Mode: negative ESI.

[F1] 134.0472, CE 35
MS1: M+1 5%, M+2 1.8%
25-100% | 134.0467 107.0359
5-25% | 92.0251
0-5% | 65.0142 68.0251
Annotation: C5H5N5, seen as [M-H]-; assigned to Adenine, Nc1nc[nH]c2ncnc1-2. Retention 5.1 min.
Candidates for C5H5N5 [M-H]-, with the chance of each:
Adenine, Nc1nc[nH]c2ncnc1-2, p=0.95
other, p=0.05
Assigned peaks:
65.0142 C3HN2-
92.0251 C4H2N3-
107.0359 C4H3N4-
134.0467 C5H4N5- (precursor)

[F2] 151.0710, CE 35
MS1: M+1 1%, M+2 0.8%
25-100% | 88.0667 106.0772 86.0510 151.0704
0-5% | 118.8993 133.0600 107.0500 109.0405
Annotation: No confident match or formula. Retention 5.3 min.

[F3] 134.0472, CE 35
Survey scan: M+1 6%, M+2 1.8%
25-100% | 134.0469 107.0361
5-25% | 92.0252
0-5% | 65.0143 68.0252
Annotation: C5H5N5, seen as [M-H]-; assigned to Adenine, Nc1nc[nH]c2ncnc1-2. Retention 5.0 min.
Candidates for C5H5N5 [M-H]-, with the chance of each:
Adenine, Nc1nc[nH]c2ncnc1-2, p=0.95
other, p=0.05
Assigned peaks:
65.0143 C3HN2-
92.0252 C4H2N3-
107.0361 C4H3N4-
134.0469 C5H4N5- (precursor)

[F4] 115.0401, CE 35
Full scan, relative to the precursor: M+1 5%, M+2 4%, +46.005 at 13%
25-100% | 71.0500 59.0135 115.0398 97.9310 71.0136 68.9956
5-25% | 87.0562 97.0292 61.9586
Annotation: The ion is C5H7O3-. Retention 5.0 min.
Assigned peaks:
59.0135 C2H3O2-
71.0136 C3H3O2-
71.0500 C4H7O-
97.0292 C5H5O2-
115.0398 C5H7O3- (precursor)

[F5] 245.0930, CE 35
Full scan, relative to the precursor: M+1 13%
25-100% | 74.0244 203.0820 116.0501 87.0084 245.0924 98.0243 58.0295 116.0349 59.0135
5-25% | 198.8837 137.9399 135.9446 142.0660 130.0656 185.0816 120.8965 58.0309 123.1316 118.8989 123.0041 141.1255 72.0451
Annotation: C13H14N2O3, [M-H]-: N-Acetyltryptophan or an isomer (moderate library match). CC(O)=NC(Cc1c[nH]c2ccccc12)C(=O)O. Retention 5.2 min.
Assigned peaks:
58.0295 C2H4NO-
72.0451 C3H6NO-
74.0244 C2H4NO2-
98.0243 C4H4NO2-
116.0349 C4H6NO3-
116.0501 C8H6N-
130.0656 C9H8N-
142.0660 C10H8N-
203.0820 C11H11N2O2-
245.0924 C13H13N2O3- (precursor)

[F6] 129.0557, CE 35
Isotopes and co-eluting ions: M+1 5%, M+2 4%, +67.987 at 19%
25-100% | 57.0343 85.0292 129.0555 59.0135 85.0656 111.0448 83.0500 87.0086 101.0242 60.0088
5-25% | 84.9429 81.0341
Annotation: The ion is C6H9O3-. Retention 5.0 min.
Assigned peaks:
57.0343 C3H5O-
59.0135 C2H3O2-
81.0341 C5H5O-
83.0500 C5H7O-
85.0292 C4H5O2-
85.0656 C5H9O-
87.0086 C3H3O3-
101.0242 C4H5O3-
111.0448 C6H7O2-
129.0555 C6H9O3- (precursor)

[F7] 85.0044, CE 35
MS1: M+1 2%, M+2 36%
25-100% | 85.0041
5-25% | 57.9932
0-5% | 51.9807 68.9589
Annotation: C2HN2O2-; most likely C2H2N2O2 as [M-H]-. No structure assigned. Retention 5.3 min.
Assigned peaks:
57.9932 CNO2-
85.0041 C2HN2O2- (precursor)

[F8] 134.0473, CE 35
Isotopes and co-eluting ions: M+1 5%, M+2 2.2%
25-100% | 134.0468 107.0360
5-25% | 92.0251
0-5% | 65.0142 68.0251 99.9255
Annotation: C5H5N5, seen as [M-H]-; assigned to Adenine, Nc1nc[nH]c2ncnc1-2. Retention 5.2 min.
Candidates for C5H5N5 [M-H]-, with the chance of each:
Adenine, Nc1nc[nH]c2ncnc1-2, p=0.95
other, p=0.05
Assigned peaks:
65.0142 C3HN2-
92.0251 C4H2N3-
107.0360 C4H3N4-
134.0468 C5H4N5- (precursor)

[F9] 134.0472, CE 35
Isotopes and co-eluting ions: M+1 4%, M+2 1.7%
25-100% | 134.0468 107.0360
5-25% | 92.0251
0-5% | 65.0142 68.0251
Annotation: The ion is C5H4N5-. Retention 5.3 min.
Assigned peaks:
65.0142 C3HN2-
92.0251 C4H2N3-
107.0360 C4H3N4-
134.0468 C5H4N5- (precursor)

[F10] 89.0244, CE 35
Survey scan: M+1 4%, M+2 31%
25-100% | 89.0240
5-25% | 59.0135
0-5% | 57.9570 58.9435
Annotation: C3H5O3-; most likely C3H6O3 as [M-H]-. No structure assigned. Retention 5.0 min.
Candidates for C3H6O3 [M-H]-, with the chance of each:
3-hydroxypropionic acid, O=C(O)CCO, p=0.36
Methoxyacetic acid, COCC(=O)O, p=0.10
3-(hydroxymethyl)oxiran-2-ol, OCC1OC1O, p=0.10
other, p=0.44
Assigned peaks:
59.0135 C2H3O2-
89.0240 C3H5O3- (precursor)

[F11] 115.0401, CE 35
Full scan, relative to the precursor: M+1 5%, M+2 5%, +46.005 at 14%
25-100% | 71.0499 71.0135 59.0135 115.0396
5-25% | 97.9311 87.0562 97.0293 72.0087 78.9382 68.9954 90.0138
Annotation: The ion is C5H7O3-. Retention 5.2 min.
Assigned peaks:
59.0135 C2H3O2-
71.0135 C3H3O2-
71.0499 C4H7O-
97.0293 C5H5O2-
115.0396 C5H7O3- (precursor)

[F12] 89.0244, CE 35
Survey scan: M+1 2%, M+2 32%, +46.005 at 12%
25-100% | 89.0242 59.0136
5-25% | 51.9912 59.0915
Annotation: C3H5O3-; most likely C3H6O3 as [M-H]-. No structure assigned. Retention 5.0 min.
Candidates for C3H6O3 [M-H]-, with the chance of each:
3-hydroxypropionic acid, O=C(O)CCO, p=0.36
Methoxyacetic acid, COCC(=O)O, p=0.11
3-(hydroxymethyl)oxiran-2-ol, OCC1OC1O, p=0.10
other, p=0.43
Assigned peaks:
59.0136 C2H3O2-
89.0242 C3H5O3- (precursor)

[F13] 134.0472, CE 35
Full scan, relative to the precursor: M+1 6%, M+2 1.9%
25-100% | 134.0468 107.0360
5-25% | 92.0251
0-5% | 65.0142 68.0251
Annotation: The ion is C5H4N5-. Retention 5.2 min.
Assigned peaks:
65.0142 C3HN2-
92.0251 C4H2N3-
107.0360 C4H3N4-
134.0468 C5H4N5- (precursor)

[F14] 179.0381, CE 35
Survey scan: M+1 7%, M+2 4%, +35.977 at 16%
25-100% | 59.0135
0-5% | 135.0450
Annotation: C6H11O4S-; most likely C6H12O4S as [M-H]-. No structure assigned. Retention 5.0 min.
Assigned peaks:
59.0135 C2H3O2-

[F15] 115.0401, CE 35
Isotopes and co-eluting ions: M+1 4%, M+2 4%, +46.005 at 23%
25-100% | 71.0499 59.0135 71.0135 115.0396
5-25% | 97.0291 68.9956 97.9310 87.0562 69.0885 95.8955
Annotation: The ion is C5H7O3-. Retention 5.3 min.
Assigned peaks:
59.0135 C2H3O2-
71.0135 C3H3O2-
71.0499 C4H7O-
97.0291 C5H5O2-
115.0396 C5H7O3- (precursor)

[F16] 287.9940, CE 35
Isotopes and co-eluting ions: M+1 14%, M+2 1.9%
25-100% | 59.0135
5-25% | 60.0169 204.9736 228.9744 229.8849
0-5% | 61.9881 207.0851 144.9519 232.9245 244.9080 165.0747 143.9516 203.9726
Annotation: No confident match or formula. Retention 5.0 min.

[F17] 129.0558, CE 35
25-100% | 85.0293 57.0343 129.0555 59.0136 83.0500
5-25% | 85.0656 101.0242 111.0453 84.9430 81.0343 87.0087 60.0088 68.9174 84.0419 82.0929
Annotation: The ion is C6H9O3-. Retention 5.3 min.
Assigned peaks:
57.0343 C3H5O-
59.0136 C2H3O2-
81.0343 C5H5O-
83.0500 C5H7O-
85.0293 C4H5O2-
85.0656 C5H9O-
87.0087 C3H3O3-
101.0242 C4H5O3-
111.0453 C6H7O2-
129.0555 C6H9O3- (precursor)

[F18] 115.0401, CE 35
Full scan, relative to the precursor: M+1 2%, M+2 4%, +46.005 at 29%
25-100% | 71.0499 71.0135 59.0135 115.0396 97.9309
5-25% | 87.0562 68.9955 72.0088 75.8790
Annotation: The ion is C5H7O3-. Retention 5.3 min.
Assigned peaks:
59.0135 C2H3O2-
71.0135 C3H3O2-
71.0499 C4H7O-
115.0396 C5H7O3- (precursor)

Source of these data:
Organism: Homo sapiens
MS platform: Thermo Orbitrap Fusion Lumos Tribrid
Preparation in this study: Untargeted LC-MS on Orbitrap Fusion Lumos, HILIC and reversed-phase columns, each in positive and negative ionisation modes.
Method: HILIC negative mode
Clinical group: leukemia
Material: pre-infusion CD19 CAR-T cells
Run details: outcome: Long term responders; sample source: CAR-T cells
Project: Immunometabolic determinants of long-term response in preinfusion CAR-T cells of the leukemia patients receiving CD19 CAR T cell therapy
